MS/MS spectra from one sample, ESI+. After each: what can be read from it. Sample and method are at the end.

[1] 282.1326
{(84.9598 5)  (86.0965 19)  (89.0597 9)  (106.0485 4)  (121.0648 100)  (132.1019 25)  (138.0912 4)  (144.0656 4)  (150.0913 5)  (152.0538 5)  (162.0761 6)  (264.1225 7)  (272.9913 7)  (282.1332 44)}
The ion is C14H20NO5+. RT = 25 s.
Possible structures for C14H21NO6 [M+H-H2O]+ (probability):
- OCC1OC(O)(CNCCc2ccc(O)cc2)C(O)C1O (in silico) (0.05)
- O=CC(NCCc1ccccc1O)C(O)C(O)C(O)CO (0.04)
- O=C(CNCCc1ccc(O)cc1)C(O)C(O)C(O)CO (in silico) (0.03)
- not listed (0.88)
Peaks:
- 282.1332 precursor
- 264.1225 C14H18NO4+ (H2O lost)
- 162.0761 C6H12NO4+
- 150.0913 C9H12NO+
- 144.0656 C6H10NO3+
- 138.0912 C8H12NO+
- 132.1019 C6H14NO2+
- 121.0648 C8H9O+
- 89.0597 C4H9O2+
- 86.0965 C5H12N+

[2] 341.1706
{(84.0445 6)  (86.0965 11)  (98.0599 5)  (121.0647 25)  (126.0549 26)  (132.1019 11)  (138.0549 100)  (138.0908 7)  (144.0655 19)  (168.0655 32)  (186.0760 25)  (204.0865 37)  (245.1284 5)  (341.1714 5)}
Ion C16H25N2O6+, likely [M+H]+ of C16H24N2O6; structure open. Class: Organooxygen compounds. RT = 27 s.
Possible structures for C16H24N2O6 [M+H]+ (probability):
- CC(=O)NC1C(Oc2ccc(CCN)cc2)OC(CO)C(O)C1O (in silico) (0.15)
- not listed (0.85)
Peaks:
- 341.1714 precursor
- 245.1284 C14H17N2O2+ (C2H8O4 lost)
- 204.0865 C8H14NO5+
- 186.0760 C8H12NO4+
- 168.0655 C8H10NO3+
- 144.0655 C6H10NO3+
- 138.0908 C8H12NO+
- 138.0549 C7H8NO2+
- 132.1019 C6H14NO2+
- 126.0549 C6H8NO2+
- 121.0647 C8H9O+
- 98.0599 C5H8NO+
- 86.0965 C5H12N+
- 84.0445 C4H6NO+

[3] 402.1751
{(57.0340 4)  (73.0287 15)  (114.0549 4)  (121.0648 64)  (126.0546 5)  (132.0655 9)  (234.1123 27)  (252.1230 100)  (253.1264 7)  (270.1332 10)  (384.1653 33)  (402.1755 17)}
Best ion formula, uncertain: C18H28NO9+. RT = 29 s.
Peaks:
- 402.1755 precursor
- 384.1653 C18H26NO8+ (H2O lost)
- 270.1332 C13H20NO5+
- 252.1230 C13H18NO4+
- 234.1123 C13H16NO3+
- 132.0655 C5H10NO3+
- 126.0546 C6H8NO2+
- 121.0648 C8H9O+
- 114.0549 C5H8NO2+
- 73.0287 C3H5O2+
- 57.0340 C3H5O+

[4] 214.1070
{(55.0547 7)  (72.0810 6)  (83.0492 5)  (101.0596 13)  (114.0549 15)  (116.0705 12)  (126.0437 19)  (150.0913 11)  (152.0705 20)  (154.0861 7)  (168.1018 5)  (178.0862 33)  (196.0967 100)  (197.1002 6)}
Ion C10H16NO4+, likely [M+H]+ of C10H15NO4; structure open. RT = 32 s.
Peaks:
- 196.0967 C10H14NO3+ (H2O lost)
- 178.0862 C10H12NO2+ (2 H2O lost)
- 168.1018 C9H14NO2+ (CH2O2 lost)
- 154.0861 C8H12NO2+ (C2H4O2 lost)
- 152.0705 C8H10NO2+ (C2H6O2 lost)
- 150.0913 C9H12NO+ (CH2O2 + H2O lost)
- 116.0705 C5H10NO2+ (C5H6O2 lost)
- 114.0549 C5H8NO2+
- 101.0596 C5H9O2+
- 83.0492 C5H7O+
- 72.0810 C4H10N+
- 55.0547 C4H7+

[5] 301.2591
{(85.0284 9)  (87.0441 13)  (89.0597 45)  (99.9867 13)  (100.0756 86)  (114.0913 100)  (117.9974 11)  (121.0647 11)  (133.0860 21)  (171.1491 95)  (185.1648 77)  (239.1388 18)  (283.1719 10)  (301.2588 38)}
Ion C15H33N4O2+, likely [M+H]+ of C15H32N4O2; structure open. RT = 39 s.
Peaks:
- 301.2588 precursor
- 185.1648 C10H21N2O+
- 171.1491 C9H19N2O+
- 121.0647 C8H9O+
- 114.0913 C6H12NO+
- 100.0756 C5H10NO+
- 87.0441 C4H7O2+
- 85.0284 C4H5O2+

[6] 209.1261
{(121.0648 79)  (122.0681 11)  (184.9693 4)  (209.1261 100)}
N-(5-acetamidopentyl)acetamide, CC(=O)NCCCCCNC(C)=O; C9H18N2O2, [M+Na]+. No standard was run. Class: Carboxylic acids and derivatives. This ion alone may not settle the call. RT = 39 s.
Peaks:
- 209.1261 precursor
- 121.0648 C8H9O+ (CH9N2NaO lost)

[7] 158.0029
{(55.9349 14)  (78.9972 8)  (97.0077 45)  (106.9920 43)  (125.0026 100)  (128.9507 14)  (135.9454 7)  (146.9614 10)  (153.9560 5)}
No annotation. RT = 67 s

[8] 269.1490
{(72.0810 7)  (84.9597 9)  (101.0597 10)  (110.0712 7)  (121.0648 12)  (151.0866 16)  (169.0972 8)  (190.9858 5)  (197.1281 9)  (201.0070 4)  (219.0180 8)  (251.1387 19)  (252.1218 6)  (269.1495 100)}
Ion C13H21N2O4+, likely [M+H]+ of C13H20N2O4; structure open. RT = 68 s.
Peaks:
- 269.1495 precursor
- 252.1218 C13H18NO4+ (NH3 lost)
- 251.1387 C13H19N2O3+ (H2O lost)
- 197.1281 C10H17N2O2+ (C3H4O2 lost)
- 169.0972 C8H13N2O2+
- 151.0866 C8H11N2O+
- 121.0648 C8H9O+
- 101.0597 C5H9O2+
- 72.0810 C4H10N+

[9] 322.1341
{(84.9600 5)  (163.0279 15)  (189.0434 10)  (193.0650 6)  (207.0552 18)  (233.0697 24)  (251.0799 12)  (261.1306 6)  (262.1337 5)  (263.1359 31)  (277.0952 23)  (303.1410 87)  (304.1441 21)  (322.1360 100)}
No annotation. RT = 78 s

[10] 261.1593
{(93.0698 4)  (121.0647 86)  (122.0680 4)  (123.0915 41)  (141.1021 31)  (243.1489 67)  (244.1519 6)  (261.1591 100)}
The ion is C15H21N2O2+. RT = 149 s.
Peaks:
- 261.1591 precursor
- 243.1489 C15H19N2O+ (H2O lost)
- 141.1021 C7H13N2O+
- 123.0915 C7H11N2+
- 121.0647 C8H9O+
- 93.0698 C7H9+

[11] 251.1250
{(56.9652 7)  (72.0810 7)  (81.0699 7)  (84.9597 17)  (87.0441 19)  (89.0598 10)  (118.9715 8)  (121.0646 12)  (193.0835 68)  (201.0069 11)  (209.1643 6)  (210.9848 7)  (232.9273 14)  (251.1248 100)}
Ion C12H20NaO4+, likely [M+Na]+ of C12H20O4; structure open. RT = 160 s.
Peaks:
- 251.1248 precursor
- 193.0835 C9H14NaO3+ (C3H6O lost)
- 121.0646 C8H9O+
- 89.0598 C4H9O2+
- 87.0441 C4H7O2+
- 81.0699 C6H9+

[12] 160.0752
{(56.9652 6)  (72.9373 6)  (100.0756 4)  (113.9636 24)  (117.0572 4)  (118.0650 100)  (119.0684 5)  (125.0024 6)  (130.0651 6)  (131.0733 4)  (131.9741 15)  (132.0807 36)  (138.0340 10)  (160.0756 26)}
The ion is C10H10NO+. Class: Indoles and derivatives. May be an in-source fragment. RT = 163 s.
Peaks:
- 160.0756 precursor
- 132.0807 C9H10N+ (CO lost)
- 130.0651 C9H8N+ (CH2O lost)
- 118.0650 C8H8N+ (C2H2O lost)

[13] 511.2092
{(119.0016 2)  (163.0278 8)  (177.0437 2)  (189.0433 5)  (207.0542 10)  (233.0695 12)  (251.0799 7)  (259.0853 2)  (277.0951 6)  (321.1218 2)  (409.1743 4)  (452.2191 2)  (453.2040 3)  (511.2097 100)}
No confident match or formula. RT = 165 s

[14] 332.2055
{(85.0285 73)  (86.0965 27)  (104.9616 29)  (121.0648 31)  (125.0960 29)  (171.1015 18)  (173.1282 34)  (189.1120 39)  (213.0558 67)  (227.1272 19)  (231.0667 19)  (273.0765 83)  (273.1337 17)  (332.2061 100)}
Level 3: CAR 9:1;O2 | C16H29NO6 | [M+H]+. RT = 168 s.
Peaks:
- 332.2061 precursor
- 273.1337 C13H21O6+ (C3H9N lost)
- 227.1272 C12H19O4+
- 189.1120 C9H17O4+
- 171.1015 C9H15O3+
- 125.0960 C8H13O+
- 121.0648 C8H9O+
- 86.0965 C5H12N+
- 85.0285 C4H5O2+

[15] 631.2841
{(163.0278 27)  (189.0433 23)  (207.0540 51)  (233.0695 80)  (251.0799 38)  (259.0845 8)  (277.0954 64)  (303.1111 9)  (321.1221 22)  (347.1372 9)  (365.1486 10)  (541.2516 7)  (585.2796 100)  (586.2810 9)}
No annotation. RT = 177 s

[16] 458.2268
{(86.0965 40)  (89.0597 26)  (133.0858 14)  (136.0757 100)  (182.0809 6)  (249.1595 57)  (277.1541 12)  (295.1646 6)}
Ion C24H32N3O6+, likely [M+H]+ of C24H31N3O6; structure open. Class: Polypeptides. RT = 186 s.
Possible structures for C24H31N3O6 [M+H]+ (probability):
- Tyr-Leu-Tyr, CC(C)CC(NC(=O)C(N)Cc1ccc(O)cc1)C(=O)NC(Cc1ccc(O)cc1)C(=O)O (0.45)
- not listed (0.55)
Peaks:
- 295.1646 C15H23N2O4+
- 277.1541 C15H21N2O3+
- 249.1595 C14H21N2O2+
- 182.0809 C9H12NO3+
- 136.0757 C8H10NO+
- 86.0965 C5H12N+

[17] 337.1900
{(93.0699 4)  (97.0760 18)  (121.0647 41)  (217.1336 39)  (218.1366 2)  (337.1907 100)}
The ion is C21H25N2O2+. RT = 195 s.
Peaks:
- 337.1907 precursor
- 217.1336 C13H17N2O+
- 121.0647 C8H9O+
- 97.0760 C5H9N2+
- 93.0699 C7H9+

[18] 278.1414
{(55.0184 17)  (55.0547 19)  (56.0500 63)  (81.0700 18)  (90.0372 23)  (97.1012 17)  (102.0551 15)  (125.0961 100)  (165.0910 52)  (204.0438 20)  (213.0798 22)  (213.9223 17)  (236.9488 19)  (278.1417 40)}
Ion C12H24NO4S+, likely [M+H]+ of C12H23NO4S; structure open. RT = 202 s.
Possible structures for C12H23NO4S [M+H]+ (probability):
- NC(CCSCCCCCCCC(=O)O)C(=O)O (in silico) (0.09)
- CCCCCC(CC(=O)O)SCCC(N)C(=O)O (in silico) (0.03)
- not listed (0.88)
Peaks:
- 278.1417 precursor
- 165.0910 C10H13O2+
- 125.0961 C8H13O+
- 102.0551 C4H8NO2+
- 97.1012 C7H13+
- 90.0372 C3H8NS+
- 81.0700 C6H9+
- 56.0500 C3H6N+
- 55.0547 C4H7+
- 55.0184 C3H3O+

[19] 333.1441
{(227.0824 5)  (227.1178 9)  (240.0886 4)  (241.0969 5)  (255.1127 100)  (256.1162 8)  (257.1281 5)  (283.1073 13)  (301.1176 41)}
Ion C17H21N2O5+, likely [M+H]+ of C17H20N2O5; structure open. RT = 208 s.
Peaks:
- 301.1176 C16H17N2O4+ (CH4O lost)
- 283.1073 C16H15N2O3+ (CH6O2 lost)
- 257.1281 C15H17N2O2+ (C2H4O3 lost)
- 255.1127 C15H15N2O2+ (C2H6O3 lost)
- 241.0969 C14H13N2O2+ (C3H8O3 lost)
- 227.1178 C14H15N2O+
- 227.0824 C13H11N2O2+

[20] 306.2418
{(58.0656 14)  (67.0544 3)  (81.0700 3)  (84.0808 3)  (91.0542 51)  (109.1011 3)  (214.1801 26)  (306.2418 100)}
Ion C19H32NO2+, likely [M]+ of C19H32NO2; structure open. Class: Benzene and substituted derivatives. RT = 240 s.
Possible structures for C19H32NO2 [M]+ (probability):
- C[N+](C)(CCCCCCCCCC(=O)O)Cc1ccccc1 (in silico) (0.21)
- not listed (0.79)
Peaks:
- 306.2418 precursor
- 214.1801 C12H24NO2+ (C7H8 lost)
- 109.1011 C8H13+
- 91.0542 C7H7+
- 84.0808 C5H10N+
- 81.0700 C6H9+
- 67.0544 C5H7+
- 58.0656 C3H8N+

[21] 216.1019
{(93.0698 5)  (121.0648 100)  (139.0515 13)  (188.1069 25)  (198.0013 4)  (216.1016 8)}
The ion is C13H14NO2+. RT = 245 s.
Peaks:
- 216.1016 precursor
- 188.1069 C12H14NO+ (CO lost)
- 121.0648 C8H9O+ (C5H5NO lost)
- 93.0698 C7H9+

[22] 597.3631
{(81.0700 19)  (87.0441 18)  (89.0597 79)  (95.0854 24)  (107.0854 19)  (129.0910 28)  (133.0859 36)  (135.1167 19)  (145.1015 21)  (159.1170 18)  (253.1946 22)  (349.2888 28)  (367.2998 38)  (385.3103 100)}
The ion is C32H53O10+. Class: Steroids and steroid derivatives. RT = 266 s.
Peaks:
- 385.3103 C26H41O2+
- 367.2998 C26H39O+
- 253.1946 C19H25+
- 159.1170 C12H15+
- 145.1015 C11H13+
- 135.1167 C10H15+
- 129.0910 C7H13O2+
- 107.0854 C8H11+
- 95.0854 C7H11+
- 89.0597 C4H9O2+
- 87.0441 C4H7O2+
- 81.0700 C6H9+

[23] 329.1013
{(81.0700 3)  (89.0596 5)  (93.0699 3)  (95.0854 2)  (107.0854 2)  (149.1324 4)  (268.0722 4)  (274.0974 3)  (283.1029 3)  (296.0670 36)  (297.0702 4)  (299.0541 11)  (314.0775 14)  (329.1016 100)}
Ion C18H17O6+, likely [M+H]+ of C18H16O6; structure open. RT = 273 s.
Peaks:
- 329.1016 precursor
- 314.0775 C17H14O6+•
- 299.0541 C16H11O6+ (C2H6 lost)
- 296.0670 C17H12O5+•
- 268.0722 C16H12O4+•
- 107.0854 C8H11+
- 95.0854 C7H11+
- 93.0699 C7H9+
- 89.0596 C4H9O2+
- 81.0700 C6H9+

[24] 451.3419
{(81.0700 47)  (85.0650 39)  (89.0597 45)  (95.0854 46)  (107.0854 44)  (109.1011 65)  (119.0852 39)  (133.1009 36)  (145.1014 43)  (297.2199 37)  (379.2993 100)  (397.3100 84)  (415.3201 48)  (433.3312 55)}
Ion C27H47O5+, likely [M+H]+ of C27H46O5; structure open. Class: Steroids and steroid derivatives. RT = 277 s.
Peaks:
- 433.3312 C27H45O4+ (H2O lost)
- 415.3201 C27H43O3+ (2 H2O lost)
- 397.3100 C27H41O2+ (3 H2O lost)
- 379.2993 C27H39O+ (H8O4 lost)
- 145.1014 C11H13+
- 119.0852 C9H11+
- 109.1011 C8H13+
- 107.0854 C8H11+
- 95.0854 C7H11+
- 85.0650 C5H9O+
- 81.0700 C6H9+

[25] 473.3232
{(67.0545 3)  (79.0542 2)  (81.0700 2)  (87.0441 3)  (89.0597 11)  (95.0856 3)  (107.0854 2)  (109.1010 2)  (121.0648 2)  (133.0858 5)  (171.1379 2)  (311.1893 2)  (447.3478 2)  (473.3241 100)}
Ion C27H46NaO5+, likely [M+Na]+ of C27H46O5; structure open. RT = 280 s.
Peaks:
- 473.3241 precursor
- 171.1379 C10H19O2+
- 121.0648 C8H9O+
- 109.1010 C8H13+
- 107.0854 C8H11+
- 95.0856 C7H11+
- 87.0441 C4H7O2+
- 81.0700 C6H9+
- 79.0542 C6H7+
- 67.0545 C5H7+

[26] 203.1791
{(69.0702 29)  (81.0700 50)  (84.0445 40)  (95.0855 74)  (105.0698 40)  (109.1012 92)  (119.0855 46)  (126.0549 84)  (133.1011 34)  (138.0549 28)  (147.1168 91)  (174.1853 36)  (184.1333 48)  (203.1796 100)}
The ion is C15H23+. RT = 286 s.
Peaks:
- 203.1796 precursor
- 147.1168 C11H15+ (C4H8 lost)
- 119.0855 C9H11+ (C6H12 lost)
- 109.1012 C8H13+ (C7H10 lost)
- 105.0698 C8H9+ (C7H14 lost)
- 95.0855 C7H11+
- 81.0700 C6H9+
- 69.0702 C5H9+

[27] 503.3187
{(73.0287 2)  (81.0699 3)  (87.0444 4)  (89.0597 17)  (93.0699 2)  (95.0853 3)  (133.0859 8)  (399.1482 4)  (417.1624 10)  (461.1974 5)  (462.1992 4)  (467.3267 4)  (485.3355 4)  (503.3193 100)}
Ion C24H48NaO9+, likely [M+Na]+ of C24H48O9; structure open. Class: Fatty Acyls. This ion alone may not settle the call. RT = 291 s.
Peaks:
- 503.3193 precursor
- 95.0853 C7H11+
- 93.0699 C7H9+
- 89.0597 C4H9O2+
- 87.0444 C4H7O2+
- 81.0699 C6H9+
- 73.0287 C3H5O2+

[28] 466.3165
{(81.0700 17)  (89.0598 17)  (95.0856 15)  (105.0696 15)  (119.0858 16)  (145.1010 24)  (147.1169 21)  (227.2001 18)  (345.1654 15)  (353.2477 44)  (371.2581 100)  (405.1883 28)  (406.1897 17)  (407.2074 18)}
Ion C26H44NO6+, likely [M+NH4]+ of C26H40O6; structure open. RT = 293 s.
Peaks:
- 371.2581 C24H35O3+ (C2H9NO3 lost)
- 353.2477 C24H33O2+
- 227.2001 C14H27O2+
- 147.1169 C11H15+
- 145.1010 C11H13+
- 119.0858 C9H11+
- 105.0696 C8H9+
- 95.0856 C7H11+
- 81.0700 C6H9+

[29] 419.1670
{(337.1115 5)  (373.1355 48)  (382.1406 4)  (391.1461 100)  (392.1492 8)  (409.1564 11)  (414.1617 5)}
Not annotated. RT = 312 s

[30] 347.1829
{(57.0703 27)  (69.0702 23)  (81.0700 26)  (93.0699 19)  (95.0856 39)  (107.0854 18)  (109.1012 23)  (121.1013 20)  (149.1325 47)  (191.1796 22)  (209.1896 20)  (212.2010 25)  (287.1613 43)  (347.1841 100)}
Ion C18H28NaO5+, likely [M+Na]+ of C18H28O5; structure open. RT = 331 s.
Peaks:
- 347.1841 precursor
- 287.1613 C16H24NaO3+ (C2H4O2 lost)
- 209.1896 C14H25O+
- 191.1796 C14H23+
- 149.1325 C11H17+
- 121.1013 C9H13+
- 109.1012 C8H13+
- 107.0854 C8H11+
- 95.0856 C7H11+
- 93.0699 C7H9+
- 81.0700 C6H9+
- 69.0702 C5H9+
- 57.0703 C4H9+

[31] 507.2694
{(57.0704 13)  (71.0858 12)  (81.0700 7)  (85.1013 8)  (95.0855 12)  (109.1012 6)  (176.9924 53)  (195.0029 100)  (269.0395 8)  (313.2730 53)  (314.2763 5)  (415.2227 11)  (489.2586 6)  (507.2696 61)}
[M+Na]+ of LPG 16:0, C22H45O9P. RT = 349 s.
Peaks:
- 507.2696 precursor
- 489.2586 C22H43NaO8P+ (H2O lost)
- 313.2730 C19H37O3+
- 195.0029 C3H9NaO6P+
- 176.9924 C3H7NaO5P+
- 109.1012 C8H13+
- 95.0855 C7H11+
- 85.1013 C6H13+
- 81.0700 C6H9+
- 71.0858 C5H11+
- 57.0704 C4H9+

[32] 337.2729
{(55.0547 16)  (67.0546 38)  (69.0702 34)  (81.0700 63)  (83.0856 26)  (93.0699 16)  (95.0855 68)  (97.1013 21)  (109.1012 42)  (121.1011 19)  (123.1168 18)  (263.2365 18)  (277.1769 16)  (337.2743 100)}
[M+H-H2O]+ of MG 18:2, C21H38O4. RT = 361 s.
Peaks:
- 337.2743 precursor
- 263.2365 C18H31O+ (C3H6O2 lost)
- 123.1168 C9H15+
- 121.1011 C9H13+
- 109.1012 C8H13+
- 97.1013 C7H13+
- 95.0855 C7H11+
- 93.0699 C7H9+
- 83.0856 C6H11+
- 81.0700 C6H9+
- 69.0702 C5H9+
- 67.0546 C5H7+
- 55.0547 C4H7+

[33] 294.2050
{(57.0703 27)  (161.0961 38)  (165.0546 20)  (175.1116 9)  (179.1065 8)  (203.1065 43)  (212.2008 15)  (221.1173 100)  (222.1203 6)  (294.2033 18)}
The ion is C17H28NO3+. Class: Benzene and substituted derivatives. RT = 375 s.
Peaks:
- 294.2033 precursor
- 221.1173 C13H17O3+ (C4H11N lost)
- 212.2008 C13H26NO+ (C4H2O2 lost)
- 179.1065 C11H15O2+
- 175.1116 C12H15O+
- 165.0546 C9H9O3+
- 161.0961 C11H13O+
- 57.0703 C4H9+

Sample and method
Organism or sample type: Homo sapiens
Acquired on: Q Exactive
Study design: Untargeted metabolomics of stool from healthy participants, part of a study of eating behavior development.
Sample metadata: material: stool; method: C18 RP-UHPLC, Q Exactive, positive mode; extract: ethanol-water (9:1); clinical group: healthy
Data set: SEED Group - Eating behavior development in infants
